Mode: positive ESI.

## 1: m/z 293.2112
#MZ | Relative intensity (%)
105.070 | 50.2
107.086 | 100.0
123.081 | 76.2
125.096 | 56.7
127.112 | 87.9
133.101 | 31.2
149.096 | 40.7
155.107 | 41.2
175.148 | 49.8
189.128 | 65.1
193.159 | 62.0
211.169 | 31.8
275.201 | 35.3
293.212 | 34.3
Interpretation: Ion formula C18H29O3+; adduct and structure open. Eluted at 228 s.
Fragment ions: 105.070 C8H9+ (C10H20O3 lost); 107.086 C8H11+ (C10H18O3 lost); 127.112 C8H15O+ (C10H14O2 lost); 155.107 C9H15O2+ (C9H14O lost); 175.148 C13H19+ (C5H10O3 lost); 189.128 C13H17O+ (C5H12O2 lost); 193.159 C13H21O+ (C5H8O2 lost); 211.169 C13H23O2+ (C5H6O lost); 275.201 C18H27O2+ (H2O lost); 293.212 precursor

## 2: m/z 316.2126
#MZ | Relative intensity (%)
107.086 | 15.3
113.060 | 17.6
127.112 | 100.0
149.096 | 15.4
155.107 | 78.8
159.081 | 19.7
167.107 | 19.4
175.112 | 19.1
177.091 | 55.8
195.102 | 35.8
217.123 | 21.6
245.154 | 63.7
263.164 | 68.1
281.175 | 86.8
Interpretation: Ion C16H30NO5+, likely [M+NH4]+ of C16H26O5; structure open. Eluted at 230 s.
Fragment ions: 107.086 C8H11+; 113.060 C6H9O2+; 127.112 C8H15O+ (C8H15NO4 lost); 155.107 C9H15O2+ (C7H15NO3 lost); 159.081 C11H11O+ (C5H19NO4 lost); 167.107 C10H15O2+ (C6H15NO3 lost); 217.123 C14H17O2+ (C2H13NO3 lost); 245.154 C16H21O2+ (H9NO3 lost); 263.164 C16H23O3+ (2 H2O + NH3 lost); 281.175 C16H25O4+ (H2O + NH3 lost)

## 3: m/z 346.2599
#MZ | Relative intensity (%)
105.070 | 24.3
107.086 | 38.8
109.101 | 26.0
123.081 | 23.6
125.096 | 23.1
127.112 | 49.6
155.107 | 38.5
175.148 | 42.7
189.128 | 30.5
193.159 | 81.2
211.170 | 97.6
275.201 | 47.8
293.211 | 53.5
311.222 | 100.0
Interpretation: Ion C18H36NO5+, likely [M+NH4]+ of C18H32O5; structure open. Eluted at 228 s.
Fragment ions: 105.070 C8H9+; 107.086 C8H11+; 109.101 C8H13+; 127.112 C8H15O+; 155.107 C9H15O2+ (C9H21NO3 lost); 175.148 C13H19+ (C5H17NO5 lost); 189.128 C13H17O+ (C5H19NO4 lost); 211.170 C13H23O2+ (C5H13NO3 lost); 275.201 C18H27O2+ (H9NO3 lost); 293.211 C18H29O3+ (2 H2O + NH3 lost); 311.222 C18H31O4+ (H2O + NH3 lost)

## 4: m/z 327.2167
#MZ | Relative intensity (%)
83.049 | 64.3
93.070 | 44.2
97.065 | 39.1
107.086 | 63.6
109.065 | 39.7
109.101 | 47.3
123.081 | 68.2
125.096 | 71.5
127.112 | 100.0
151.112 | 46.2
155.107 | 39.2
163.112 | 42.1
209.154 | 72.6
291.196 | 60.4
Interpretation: Ion formula C18H31O5+; adduct and structure open. Eluted at 227 s.
Fragment ions: 83.049 C5H7O+; 93.070 C7H9+; 97.065 C6H9O+; 107.086 C8H11+; 109.065 C7H9O+; 109.101 C8H13+; 127.112 C8H15O+; 151.112 C10H15O+ (C8H16O4 lost); 155.107 C9H15O2+ (C9H16O3 lost); 163.112 C11H15O+ (C7H16O4 lost); 209.154 C13H21O2+ (C5H10O3 lost); 291.196 C18H27O3+ (2 H2O lost)

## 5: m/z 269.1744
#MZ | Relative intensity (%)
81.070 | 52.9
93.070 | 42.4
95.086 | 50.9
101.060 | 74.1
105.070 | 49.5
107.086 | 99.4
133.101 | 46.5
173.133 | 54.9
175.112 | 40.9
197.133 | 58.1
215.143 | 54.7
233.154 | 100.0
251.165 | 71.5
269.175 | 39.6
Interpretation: Ion formula C15H25O4+; adduct and structure open. Eluted at 228 s.
Fragment ions: 81.070 C6H9+ (C9H16O4 lost); 93.070 C7H9+ (C8H16O4 lost); 95.086 C7H11+ (C8H14O4 lost); 101.060 C5H9O2+ (C10H16O2 lost); 105.070 C8H9+ (C7H16O4 lost); 107.086 C8H11+ (C7H14O4 lost); 173.133 C13H17+ (C2H8O4 lost); 175.112 C12H15O+ (C3H10O3 lost); 197.133 C15H17+ (H8O4 lost); 215.143 C15H19O+ (3 H2O lost); 233.154 C15H21O2+ (2 H2O lost); 251.165 C15H23O3+ (H2O lost); 269.175 precursor

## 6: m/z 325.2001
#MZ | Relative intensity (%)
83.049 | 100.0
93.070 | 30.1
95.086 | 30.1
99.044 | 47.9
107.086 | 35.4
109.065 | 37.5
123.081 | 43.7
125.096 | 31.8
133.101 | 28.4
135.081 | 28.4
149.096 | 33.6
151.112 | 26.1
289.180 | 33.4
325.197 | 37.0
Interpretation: Ion formula C18H29O5+; adduct and structure open. Eluted at 228 s.
Fragment ions: 83.049 C5H7O+; 93.070 C7H9+; 95.086 C7H11+; 99.044 C5H7O2+; 107.086 C8H11+; 109.065 C7H9O+; 151.112 C10H15O+ (C8H14O4 lost); 289.180 C18H25O3+ (2 H2O lost)

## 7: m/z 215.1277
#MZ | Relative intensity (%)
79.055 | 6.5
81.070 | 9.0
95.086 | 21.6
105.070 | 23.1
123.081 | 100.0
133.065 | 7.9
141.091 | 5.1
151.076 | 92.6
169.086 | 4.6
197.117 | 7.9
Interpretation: Ion formula C11H19O4+; adduct and structure open. Possibly formed in the source. Eluted at 230 s.
Fragment ions: 79.055 C6H7+ (C5H12O4 lost); 81.070 C6H9+ (C5H10O4 lost); 95.086 C7H11+ (C4H8O4 lost); 105.070 C8H9+ (C3H10O4 lost); 133.065 C9H9O+ (C2H10O3 lost); 141.091 C8H13O2+ (C3H6O2 lost); 151.076 C9H11O2+ (C2H8O2 lost); 169.086 C9H13O3+ (C2H6O lost); 197.117 C11H17O3+ (H2O lost)

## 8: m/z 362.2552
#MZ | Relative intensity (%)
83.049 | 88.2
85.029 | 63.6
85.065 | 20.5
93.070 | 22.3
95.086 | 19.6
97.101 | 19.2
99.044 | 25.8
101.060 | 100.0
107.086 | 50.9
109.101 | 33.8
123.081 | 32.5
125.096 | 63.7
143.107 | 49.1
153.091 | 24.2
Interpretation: Ion C18H36NO6+, likely [M+NH4]+ of C18H32O6; structure open. Eluted at 228 s.
Fragment ions: 83.049 C5H7O+; 85.029 C4H5O2+; 85.065 C5H9O+; 93.070 C7H9+; 95.086 C7H11+; 97.101 C7H13+; 99.044 C5H7O2+; 101.060 C5H9O2+; 107.086 C8H11+; 109.101 C8H13+; 143.107 C8H15O2+; 153.091 C9H13O2+

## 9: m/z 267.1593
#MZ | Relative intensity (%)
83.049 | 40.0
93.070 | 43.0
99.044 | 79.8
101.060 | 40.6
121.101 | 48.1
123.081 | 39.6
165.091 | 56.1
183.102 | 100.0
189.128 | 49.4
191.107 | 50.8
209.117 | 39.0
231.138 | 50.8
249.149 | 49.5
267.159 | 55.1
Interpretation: Ion formula C15H23O4+; adduct and structure open. Eluted at 229 s.
Fragment ions: 83.049 C5H7O+ (C10H16O3 lost); 93.070 C7H9+ (C8H14O4 lost); 99.044 C5H7O2+ (C10H16O2 lost); 101.060 C5H9O2+ (C10H14O2 lost); 165.091 C10H13O2+ (C5H10O2 lost); 183.102 C10H15O3+ (C5H8O lost); 189.128 C13H17O+ (C2H6O3 lost); 191.107 C12H15O2+ (C3H8O2 lost); 209.117 C12H17O3+ (C3H6O lost); 231.138 C15H19O2+ (2 H2O lost); 249.149 C15H21O3+ (H2O lost); 267.159 precursor

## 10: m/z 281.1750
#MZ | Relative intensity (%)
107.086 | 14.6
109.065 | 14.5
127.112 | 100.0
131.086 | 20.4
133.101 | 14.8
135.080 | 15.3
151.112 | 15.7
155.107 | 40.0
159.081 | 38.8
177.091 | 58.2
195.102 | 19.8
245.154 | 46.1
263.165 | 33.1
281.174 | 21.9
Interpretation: Ion formula C16H25O4+; adduct and structure open. Eluted at 230 s.
Fragment ions: 107.086 C8H11+ (C8H14O4 lost); 109.065 C7H9O+ (C9H16O3 lost); 127.112 C8H15O+ (C8H10O3 lost); 131.086 C10H11+ (C6H14O4 lost); 151.112 C10H15O+ (C6H10O3 lost); 155.107 C9H15O2+ (C7H10O2 lost); 177.091 C11H13O2+ (C5H12O2 lost); 195.102 C11H15O3+ (C5H10O lost); 245.154 C16H21O2+ (2 H2O lost); 263.165 C16H23O3+ (H2O lost); 281.174 precursor

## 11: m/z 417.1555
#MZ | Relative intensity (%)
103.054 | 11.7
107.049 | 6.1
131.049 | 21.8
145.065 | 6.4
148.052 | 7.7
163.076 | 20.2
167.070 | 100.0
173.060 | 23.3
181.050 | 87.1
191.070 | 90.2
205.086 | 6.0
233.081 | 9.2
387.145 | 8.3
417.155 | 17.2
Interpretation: Ion formula C22H25O8+; adduct and structure open. Eluted at 230 s.
Fragment ions: 103.054 C8H7+; 107.049 C7H7O+; 131.049 C9H7O+; 145.065 C10H9O+; 163.076 C10H11O2+; 167.070 C9H11O3+; 173.060 C11H9O2+; 181.050 C9H9O4+; 191.070 C11H11O3+; 205.086 C12H13O3+; 233.081 C13H13O4+ (C9H12O4 lost); 387.145 C21H23O7+ (CH2O lost); 417.155 precursor

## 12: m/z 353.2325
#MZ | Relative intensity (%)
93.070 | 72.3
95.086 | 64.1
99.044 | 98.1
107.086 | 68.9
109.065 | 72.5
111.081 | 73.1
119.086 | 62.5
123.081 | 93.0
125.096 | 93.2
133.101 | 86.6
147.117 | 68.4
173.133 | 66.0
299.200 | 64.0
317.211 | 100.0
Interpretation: No annotation. Eluted at 229 s.

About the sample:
MS platform: Q Exactive
Study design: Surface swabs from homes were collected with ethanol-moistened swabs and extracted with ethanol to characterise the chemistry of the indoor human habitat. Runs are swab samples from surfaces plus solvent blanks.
Run type: blank
Title: Homechem LCMS data
